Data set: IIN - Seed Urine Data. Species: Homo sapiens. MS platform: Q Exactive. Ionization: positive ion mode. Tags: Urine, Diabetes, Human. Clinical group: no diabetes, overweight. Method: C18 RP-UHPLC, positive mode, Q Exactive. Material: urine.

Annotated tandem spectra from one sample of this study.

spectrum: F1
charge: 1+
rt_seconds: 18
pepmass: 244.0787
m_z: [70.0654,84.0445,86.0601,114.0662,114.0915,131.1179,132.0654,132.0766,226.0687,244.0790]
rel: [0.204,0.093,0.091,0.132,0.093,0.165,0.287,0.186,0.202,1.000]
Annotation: Ion C8H15NNaO6+, likely [M+Na]+ of C8H15NO6; structure open.
Annotated peaks: 244.0790 precursor | 226.0687 C8H13NNaO5+ | 132.0654 C5H10NO3+ | 114.0915 C6H12NO+ | 86.0601 C4H8NO+ | 84.0445 C4H6NO+ | 70.0654 C4H8N+
Candidates for C8H15NO6 [M+Na]+, with the chance of each: N-acetylglucosamine, CC(=O)NC1C(O)OC(CO)C(O)C1O (6%) | N-Acetyl-D-Mannosamine, CC(=O)NC(C=O)C(O)C(O)C(O)CO (5%) | something else (89%)

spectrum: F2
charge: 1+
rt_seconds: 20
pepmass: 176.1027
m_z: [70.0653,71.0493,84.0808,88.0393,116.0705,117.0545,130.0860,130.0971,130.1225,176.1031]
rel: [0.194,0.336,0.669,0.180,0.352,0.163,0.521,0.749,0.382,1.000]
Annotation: Ion C6H14N3O3+, likely [M+H]+ of C6H13N3O3; structure open.
Annotated peaks: 176.1031 precursor | 130.0971 C5H12N3O+ | 117.0545 C5H9O3+ | 116.0705 C5H10NO2+ | 88.0393 C3H6NO2+ | 84.0808 C5H10N+ | 71.0493 C4H7O+ | 70.0653 C4H8N+
Candidates for C6H13N3O3 [M+H]+, with the chance of each: 5-Guanidino-2-hydroxypentanoic acid, N=C(N)NCCCC(O)C(=O)O (35%) | something else (65%)

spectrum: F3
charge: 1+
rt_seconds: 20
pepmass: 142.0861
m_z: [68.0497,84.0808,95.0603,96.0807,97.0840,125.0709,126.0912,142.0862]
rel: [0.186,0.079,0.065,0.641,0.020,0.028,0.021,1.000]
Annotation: Ion formula C7H12NO2+; adduct and structure open. Likely class: Carboxylic acids and derivatives.
Annotated peaks: 142.0862 precursor | 96.0807 C6H10N+ | 84.0808 C5H10N+ | 68.0497 C4H6N+

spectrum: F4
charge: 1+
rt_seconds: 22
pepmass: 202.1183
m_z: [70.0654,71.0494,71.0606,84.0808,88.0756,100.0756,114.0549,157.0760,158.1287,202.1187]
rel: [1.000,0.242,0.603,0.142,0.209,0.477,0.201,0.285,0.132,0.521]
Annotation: Ion formula C8H16N3O3+; adduct and structure open.
Annotated peaks: 202.1187 precursor | 158.1287 C7H16N3O+ | 114.0549 C5H8NO2+ | 100.0756 C5H10NO+ | 88.0756 C4H10NO+ | 84.0808 C5H10N+ | 71.0606 C3H7N2+ | 71.0494 C4H7O+ | 70.0654 C4H8N+
Candidates for C8H15N3O3 [M+H]+, with the chance of each: 5-(3,3'-dimethylguanidino)-2-oxopentanoate, CN=C(NC)NCCCC(=O)C(=O)O (26%) | 2-Oxo-5-(3,3-dimethylguanidine-1-yl)pentanoic acid, CN(C)C(N)=NCCCC(=O)C(=O)O (16%) | something else (58%)

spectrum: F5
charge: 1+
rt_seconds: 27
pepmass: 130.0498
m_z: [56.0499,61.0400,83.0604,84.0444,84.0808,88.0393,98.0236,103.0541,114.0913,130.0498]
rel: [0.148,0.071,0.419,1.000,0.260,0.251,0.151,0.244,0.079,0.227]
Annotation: Ion formula C5H8NO3+; adduct and structure open.
Annotated peaks: 130.0498 precursor | 98.0236 C4H4NO2+ | 88.0393 C3H6NO2+ | 84.0444 C4H6NO+ | 56.0499 C3H6N+

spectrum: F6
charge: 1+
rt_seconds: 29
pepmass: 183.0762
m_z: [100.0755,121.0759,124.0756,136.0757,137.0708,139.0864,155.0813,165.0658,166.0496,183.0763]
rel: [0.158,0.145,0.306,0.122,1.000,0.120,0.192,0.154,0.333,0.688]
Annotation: Ion C8H11N2O3+, likely [M+H]+ of C8H10N2O3; structure open.
Annotated peaks: 183.0763 precursor | 166.0496 C8H8NO3+ | 165.0658 C8H9N2O2+ | 155.0813 C7H11N2O2+ | 139.0864 C7H11N2O+ | 137.0708 C7H9N2O+ | 124.0756 C7H10NO+ | 121.0759 C7H9N2+ | 100.0755 C5H10NO+

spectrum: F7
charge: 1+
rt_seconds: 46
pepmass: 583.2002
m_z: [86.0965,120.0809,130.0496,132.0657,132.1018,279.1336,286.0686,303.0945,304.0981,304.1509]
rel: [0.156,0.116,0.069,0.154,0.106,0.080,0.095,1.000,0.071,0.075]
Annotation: Ion C26H32N4NaO10+, likely [2M+Na]+ of C13H16N2O5; structure open. This ion alone may not settle the call.
Annotated peaks: 286.0686 C13H13NNaO5+ | 279.1336 C14H19N2O4+ | 132.1018 C6H14NO2+ | 132.0657 C5H10NO3+ | 130.0496 C5H8NO3+ | 120.0809 C8H10N+ | 86.0965 C5H12N+

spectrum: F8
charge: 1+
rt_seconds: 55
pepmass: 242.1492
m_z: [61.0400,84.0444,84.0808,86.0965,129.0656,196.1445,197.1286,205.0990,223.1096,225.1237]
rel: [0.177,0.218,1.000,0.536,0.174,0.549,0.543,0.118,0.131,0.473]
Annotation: Ion C11H20N3O3+, likely [M+H]+ of C11H19N3O3; structure open.
Annotated peaks: 225.1237 C11H17N2O3+ | 197.1286 C10H17N2O2+ | 196.1445 C10H18N3O+ | 129.0656 C5H9N2O2+ | 86.0965 C5H12N+ | 84.0808 C5H10N+ | 84.0444 C4H6NO+
Candidates for C11H19N3O3 [M+H]+, with the chance of each: CC(C)CC1NC(=O)C(CCC(N)=O)NC1=O (19%) | something else (81%)

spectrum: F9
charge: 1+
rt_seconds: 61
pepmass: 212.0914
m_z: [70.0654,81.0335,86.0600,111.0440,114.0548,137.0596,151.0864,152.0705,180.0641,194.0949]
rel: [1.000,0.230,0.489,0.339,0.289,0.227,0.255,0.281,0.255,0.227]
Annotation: Ion formula C10H14NO4+; adduct and structure open.
Annotated peaks: 152.0705 C8H10NO2+ | 137.0596 C8H9O2+ | 114.0548 C5H8NO2+ | 111.0440 C6H7O2+ | 86.0600 C4H8NO+ | 81.0335 C5H5O+ | 70.0654 C4H8N+

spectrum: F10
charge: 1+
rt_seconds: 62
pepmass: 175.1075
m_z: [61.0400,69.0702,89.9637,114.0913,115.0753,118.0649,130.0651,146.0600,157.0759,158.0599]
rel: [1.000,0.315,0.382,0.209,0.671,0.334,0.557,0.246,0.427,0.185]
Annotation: Ion C7H15N2O3+, likely [M+H]+ of C7H14N2O3; structure open.
Annotated peaks: 115.0753 C6H11O2+ | 114.0913 C6H12NO+ | 69.0702 C5H9+

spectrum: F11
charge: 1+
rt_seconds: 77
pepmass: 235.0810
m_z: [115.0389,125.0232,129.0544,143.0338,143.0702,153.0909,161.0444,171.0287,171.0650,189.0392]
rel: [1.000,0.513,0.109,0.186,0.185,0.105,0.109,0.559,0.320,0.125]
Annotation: Ion C9H15O7+, likely [M+H]+ of C9H14O7; structure open.
Annotated peaks: 189.0392 C7H9O6+ | 171.0650 C8H11O4+ | 171.0287 C7H7O5+ | 161.0444 C6H9O5+ | 143.0702 C7H11O3+ | 143.0338 C6H7O4+ | 129.0544 C6H9O3+ | 125.0232 C6H5O3+ | 115.0389 C5H7O3+

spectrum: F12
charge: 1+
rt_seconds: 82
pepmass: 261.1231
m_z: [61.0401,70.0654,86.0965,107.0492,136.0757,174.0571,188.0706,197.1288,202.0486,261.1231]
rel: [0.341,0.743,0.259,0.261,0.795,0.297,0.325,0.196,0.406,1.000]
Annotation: cyclo(tyrosyl-prolyl), O=C1NC(Cc2ccc(O)cc2)C(=O)N2CCCC12 or a close isomer (C14H16N2O3, [M+H]+).
Annotated peaks: 261.1231 precursor | 188.0706 C11H10NO2+ | 136.0757 C8H10NO+ | 107.0492 C7H7O+ | 86.0965 C5H12N+ | 70.0654 C4H8N+
Candidates for C14H16N2O3 [M+H]+, with the chance of each: cyclo(tyrosyl-prolyl), O=C1NC(Cc2ccc(O)cc2)C(=O)N2CCCC12 (33%) | something else (67%)

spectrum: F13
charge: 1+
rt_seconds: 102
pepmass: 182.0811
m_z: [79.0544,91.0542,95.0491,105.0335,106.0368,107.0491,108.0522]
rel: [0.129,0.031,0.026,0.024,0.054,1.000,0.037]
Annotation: Ion formula C9H12NO3+; adduct and structure open.
Annotated peaks: 107.0491 C7H7O+ | 79.0544 C6H7+

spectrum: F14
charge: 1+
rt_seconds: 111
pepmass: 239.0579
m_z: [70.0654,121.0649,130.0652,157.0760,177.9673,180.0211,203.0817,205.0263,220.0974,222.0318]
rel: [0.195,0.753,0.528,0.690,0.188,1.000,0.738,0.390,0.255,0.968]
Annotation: Ion C11H12ClN2O2+, likely [M+H]+ of C11H11ClN2O2; structure open.
Annotated peaks: 222.0318 C11H9ClNO2+ | 203.0817 C11H11N2O2+ | 180.0211 C9H7ClNO+ | 157.0760 C10H9N2+ | 130.0652 C9H8N+ | 121.0649 C8H9O+ | 70.0654 C4H8N+

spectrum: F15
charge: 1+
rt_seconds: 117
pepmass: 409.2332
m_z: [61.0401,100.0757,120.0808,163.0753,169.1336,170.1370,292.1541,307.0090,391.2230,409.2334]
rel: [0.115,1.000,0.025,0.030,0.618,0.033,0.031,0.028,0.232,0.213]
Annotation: C21H33N2O6+ fits the precursor and fragments; [M+H]+ of C21H32N2O6. Structure not assigned.
Annotated peaks: 409.2334 precursor | 391.2230 C21H31N2O5+ | 169.1336 C9H17N2O+ | 100.0757 C5H10NO+

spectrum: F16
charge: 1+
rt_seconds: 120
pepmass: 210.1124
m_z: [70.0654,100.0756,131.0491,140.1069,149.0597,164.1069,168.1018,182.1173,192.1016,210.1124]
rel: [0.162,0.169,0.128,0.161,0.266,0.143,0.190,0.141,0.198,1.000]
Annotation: Ion formula C11H16NO3+; adduct and structure open.
Annotated peaks: 210.1124 precursor | 192.1016 C11H14NO2+ | 182.1173 C10H16NO2+ | 168.1018 C9H14NO2+ | 164.1069 C10H14NO+ | 149.0597 C9H9O2+ | 140.1069 C8H14NO+ | 131.0491 C9H7O+ | 100.0756 C5H10NO+ | 70.0654 C4H8N+

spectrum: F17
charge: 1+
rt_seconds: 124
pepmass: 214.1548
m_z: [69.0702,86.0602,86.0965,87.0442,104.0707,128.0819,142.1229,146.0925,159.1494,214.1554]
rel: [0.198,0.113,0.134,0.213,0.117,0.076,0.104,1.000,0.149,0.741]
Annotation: Ion C10H20N3O2+, likely [M+H]+ of C10H19N3O2; structure open.
Annotated peaks: 214.1554 precursor | 159.1494 C8H19N2O+ | 146.0925 C5H12N3O2+ | 142.1229 C8H16NO+ | 128.0819 C5H10N3O+ | 104.0707 C4H10NO2+ | 87.0442 C4H7O2+ | 86.0965 C5H12N+ | 86.0602 C4H8NO+ | 69.0702 C5H9+
Candidates for C10H19N3O2 [M+H]+, with the chance of each: N-(3-carboxypropyl)-N-(3-methyl-2-butenyl) guanidine, CC(C)=CCN(CCCC(=O)O)C(=N)N (8%) | CC(C)=CCNC(N)=NCCCC(=O)O (6%) | CC(C)=CCOC(=O)CCCN=C(N)N (in silico) (3%) | something else (83%)

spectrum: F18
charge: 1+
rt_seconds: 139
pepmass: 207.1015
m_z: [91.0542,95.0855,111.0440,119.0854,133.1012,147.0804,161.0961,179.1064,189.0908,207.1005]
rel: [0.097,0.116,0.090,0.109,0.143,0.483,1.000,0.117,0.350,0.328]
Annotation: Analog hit: Terrecyclic Acid | C=C1C(=O)CC2C3CCC(C(=O)O)C12CC3(C)C | [M+H]+ | delta -42.0470 | -C3H6. Formula C12H14O3, [M+H]+. The scaffold is a hypothesis.
Annotated peaks: 207.1005 precursor | 189.0908 C12H13O2+ | 179.1064 C11H15O2+ | 161.0961 C11H13O+ | 147.0804 C10H11O+ | 133.1012 C10H13+ | 119.0854 C9H11+ | 111.0440 C6H7O2+ | 95.0855 C7H11+ | 91.0542 C7H7+

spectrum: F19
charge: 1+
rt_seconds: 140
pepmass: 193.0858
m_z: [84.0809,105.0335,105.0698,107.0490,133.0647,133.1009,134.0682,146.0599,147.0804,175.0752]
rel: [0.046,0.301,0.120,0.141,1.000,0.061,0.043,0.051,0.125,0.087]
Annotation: Ion formula C11H13O3+; adduct and structure open.
Annotated peaks: 175.0752 C11H11O2+ | 147.0804 C10H11O+ | 133.0647 C9H9O+ | 107.0490 C7H7O+ | 105.0698 C8H9+ | 105.0335 C7H5O+

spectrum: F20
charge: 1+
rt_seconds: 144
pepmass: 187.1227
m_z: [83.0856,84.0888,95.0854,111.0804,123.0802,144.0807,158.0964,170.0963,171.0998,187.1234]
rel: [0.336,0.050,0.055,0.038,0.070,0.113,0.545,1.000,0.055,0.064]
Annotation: Ion C12H15N2+, likely [M+H]+ of C12H14N2; structure open.
Annotated peaks: 187.1234 precursor | 170.0963 C12H12N+ | 158.0964 C11H12N+ | 144.0807 C10H10N+ | 95.0854 C7H11+ | 83.0856 C6H11+
Candidates for C12H14N2 [M+H]+, with the chance of each: Tetrahydroharman, CC1NCCc2c1[nH]c1ccccc21 (30%) | 1-methyl-2,3,4,5-tetrahydro-1H-pyrido[4,3-b]indole, CC1NCCc2[nH]c3ccccc3c21 (6%) | CC1NCCc2c[nH]c3cccc1c23 (3%) | something else (61%)
